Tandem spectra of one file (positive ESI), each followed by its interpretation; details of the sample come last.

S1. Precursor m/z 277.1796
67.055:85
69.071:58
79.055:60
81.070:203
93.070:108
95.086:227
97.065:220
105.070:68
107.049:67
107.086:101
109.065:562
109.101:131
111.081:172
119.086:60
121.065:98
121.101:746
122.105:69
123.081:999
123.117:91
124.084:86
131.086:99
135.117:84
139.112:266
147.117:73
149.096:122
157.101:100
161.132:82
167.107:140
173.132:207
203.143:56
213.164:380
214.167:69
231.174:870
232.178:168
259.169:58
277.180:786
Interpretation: Composition C17H25O3+; not identified further. Estimated probability 1.00. tR 8.9 min.
Assigned peaks: 67.055 C5H7+; 69.071 C5H9+; 79.055 C6H7+; 81.070 C6H9+; 93.070 C7H9+; 95.086 C7H11+; 97.065 C6H9O+; 105.070 C8H9+; 107.049 C7H7O+; 107.086 C8H11+; 109.065 C7H9O+; 109.101 C8H13+; 111.081 C7H11O+; 119.086 C9H11+; 121.065 C8H9O+; 123.081 C8H11O+; 139.112 C9H15O+; 161.132 C12H17+; 167.107 C10H15O2+; 203.143 C14H19O+ (loss of C3H6O2); 213.164 C16H21+ (loss of CH2O2 + H2O); 231.174 C16H23O+ (loss of CH2O2); 259.169 C17H23O2+ (loss of H2O); 277.180 C17H25O3+ precursor

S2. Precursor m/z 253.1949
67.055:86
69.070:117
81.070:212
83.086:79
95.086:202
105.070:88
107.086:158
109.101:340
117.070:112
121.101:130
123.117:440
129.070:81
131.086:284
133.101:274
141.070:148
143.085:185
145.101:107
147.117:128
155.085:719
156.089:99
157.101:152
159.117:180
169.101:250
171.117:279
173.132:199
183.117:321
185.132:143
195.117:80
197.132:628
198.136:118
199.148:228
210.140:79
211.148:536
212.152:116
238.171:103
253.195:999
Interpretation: Composition C19H25+; not identified further. Estimated probability 1.00. tR 8.9 min.
Assigned peaks: 67.055 C5H7+; 69.070 C5H9+; 81.070 C6H9+; 83.086 C6H11+; 95.086 C7H11+; 105.070 C8H9+; 107.086 C8H11+; 109.101 C8H13+; 117.070 C9H9+; 129.070 C10H9+; 141.070 C11H9+; 143.085 C11H11+; 155.085 C12H11+ (loss of C7H14); 169.101 C13H13+ (loss of C6H12); 183.117 C14H15+ (loss of C5H10); 185.132 C14H17+ (loss of C5H8); 195.117 C15H15+ (loss of C4H10); 197.132 C15H17+ (loss of C4H8); 199.148 C15H19+ (loss of C4H6); 210.140 C16H18+•; 211.148 C16H19+ (loss of C3H6); 238.171 C18H22+•; 253.195 C19H25+ precursor

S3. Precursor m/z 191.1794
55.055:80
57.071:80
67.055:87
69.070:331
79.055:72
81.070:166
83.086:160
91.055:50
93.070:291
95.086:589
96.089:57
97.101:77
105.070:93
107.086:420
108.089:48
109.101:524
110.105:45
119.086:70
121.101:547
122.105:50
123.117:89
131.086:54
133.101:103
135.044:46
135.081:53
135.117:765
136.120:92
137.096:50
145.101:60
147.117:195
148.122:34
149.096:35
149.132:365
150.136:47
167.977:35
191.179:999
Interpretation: Composition C14H23+; not identified further. Estimated probability 1.00. tR 9.0 min.
Assigned peaks: 55.055 C4H7+; 57.071 C4H9+; 67.055 C5H7+; 69.070 C5H9+; 79.055 C6H7+; 81.070 C6H9+; 83.086 C6H11+; 91.055 C7H7+; 93.070 C7H9+ (loss of C7H14); 95.086 C7H11+ (loss of C7H12); 97.101 C7H13+ (loss of C7H10); 105.070 C8H9+ (loss of C6H14); 107.086 C8H11+ (loss of C6H12); 109.101 C8H13+ (loss of C6H10); 119.086 C9H11+ (loss of C5H12); 149.132 C11H17+ (loss of C3H6); 191.179 C14H23+ precursor

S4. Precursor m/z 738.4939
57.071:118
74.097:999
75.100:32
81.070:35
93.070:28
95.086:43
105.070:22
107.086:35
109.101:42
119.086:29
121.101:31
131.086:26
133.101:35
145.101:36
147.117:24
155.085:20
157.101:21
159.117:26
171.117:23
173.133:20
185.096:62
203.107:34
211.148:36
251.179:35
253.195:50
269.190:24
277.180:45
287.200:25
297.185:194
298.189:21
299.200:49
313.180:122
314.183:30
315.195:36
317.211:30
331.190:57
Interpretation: No confident match or formula. tR 8.9 min.

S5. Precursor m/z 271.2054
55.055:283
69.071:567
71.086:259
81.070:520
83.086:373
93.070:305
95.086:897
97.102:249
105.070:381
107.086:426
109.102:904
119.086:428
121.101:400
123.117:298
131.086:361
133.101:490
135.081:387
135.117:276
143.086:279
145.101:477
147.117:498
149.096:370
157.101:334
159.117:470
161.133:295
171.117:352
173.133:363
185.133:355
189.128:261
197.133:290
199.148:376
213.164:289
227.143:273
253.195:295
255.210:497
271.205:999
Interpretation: Composition C19H27O+; not identified further. Estimated probability 1.00. tR 9.0 min.
Assigned peaks: 55.055 C4H7+; 69.071 C5H9+; 71.086 C5H11+; 81.070 C6H9+; 83.086 C6H11+; 93.070 C7H9+; 95.086 C7H11+; 97.102 C7H13+; 105.070 C8H9+; 107.086 C8H11+; 109.102 C8H13+; 119.086 C9H11+; 135.081 C9H11O+; 143.086 C11H11+; 161.133 C12H17+; 185.133 C14H17+ (loss of C5H10O); 189.128 C13H17O+ (loss of C6H10); 197.133 C15H17+ (loss of C4H10O); 199.148 C15H19+ (loss of C4H8O); 213.164 C16H21+ (loss of C3H6O); 227.143 C16H19O+ (loss of C3H8); 253.195 C19H25+ (loss of H2O); 271.205 C19H27O+ precursor

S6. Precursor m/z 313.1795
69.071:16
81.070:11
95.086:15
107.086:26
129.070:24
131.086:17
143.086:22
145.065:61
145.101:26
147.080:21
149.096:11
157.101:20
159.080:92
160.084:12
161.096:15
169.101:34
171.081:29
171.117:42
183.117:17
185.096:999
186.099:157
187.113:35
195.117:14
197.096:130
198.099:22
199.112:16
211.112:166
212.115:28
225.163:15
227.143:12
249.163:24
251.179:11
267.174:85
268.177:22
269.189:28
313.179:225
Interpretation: Composition C20H25O3+; not identified further. Estimated probability 1.00. tR 8.9 min.
Assigned peaks: 145.065 C10H9O+; 159.080 C11H11O+; 185.096 C13H13O+; 197.096 C14H13O+; 211.112 C15H15O+; 267.174 C19H23O+ (loss of CH2O2); 313.179 C20H25O3+ precursor

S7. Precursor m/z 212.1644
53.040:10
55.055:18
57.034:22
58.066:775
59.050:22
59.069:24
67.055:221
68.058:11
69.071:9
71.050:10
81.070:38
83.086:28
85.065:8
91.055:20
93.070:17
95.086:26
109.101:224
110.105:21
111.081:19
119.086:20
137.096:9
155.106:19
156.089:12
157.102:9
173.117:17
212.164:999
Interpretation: Composition C12H22NO2+; not identified further. Estimated probability 0.99. tR 8.9 min.
Assigned peaks: 58.066 C3H8N+; 67.055 C5H7+; 81.070 C6H9+; 109.101 C8H13+; 212.164 C12H22NO2+ precursor

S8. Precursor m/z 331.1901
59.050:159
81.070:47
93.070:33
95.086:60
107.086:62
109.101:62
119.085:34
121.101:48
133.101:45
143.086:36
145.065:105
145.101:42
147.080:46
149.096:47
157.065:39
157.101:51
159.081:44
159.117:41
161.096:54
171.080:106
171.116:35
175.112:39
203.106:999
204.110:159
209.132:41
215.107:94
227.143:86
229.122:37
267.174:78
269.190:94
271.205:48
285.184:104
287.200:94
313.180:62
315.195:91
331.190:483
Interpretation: Composition C20H27O4+; not identified further. Estimated probability 1.00. tR 8.9 min.
Assigned peaks: 59.050 C3H7O+; 81.070 C6H9+; 95.086 C7H11+; 107.086 C8H11+; 109.101 C8H13+; 145.065 C10H9O+; 147.080 C10H11O+; 159.081 C11H11O+; 161.096 C11H13O+; 171.080 C12H11O+; 203.106 C13H15O2+; 209.132 C16H17+; 215.107 C14H15O2+; 227.143 C16H19O+; 267.174 C19H23O+ (loss of CH2O2 + H2O); 269.190 C19H25O+ (loss of CH2O3); 285.184 C19H25O2+ (loss of CH2O2); 287.200 C19H27O2+ (loss of CO2); 313.180 C20H25O3+ (loss of H2O); 331.190 C20H27O4+ precursor

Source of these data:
Source given for the study: environmental samples
Mass spectrometer: Q Exactive HF
Study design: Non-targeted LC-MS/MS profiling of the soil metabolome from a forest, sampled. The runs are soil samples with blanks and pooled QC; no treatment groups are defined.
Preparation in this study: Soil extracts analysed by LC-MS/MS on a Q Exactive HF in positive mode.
Run details: method: positive mode LC-MS/MS, Q Exactive HF; setting: forest; material: forest soil
Study: Tuebingen Forest Soil Meta-Metabolome
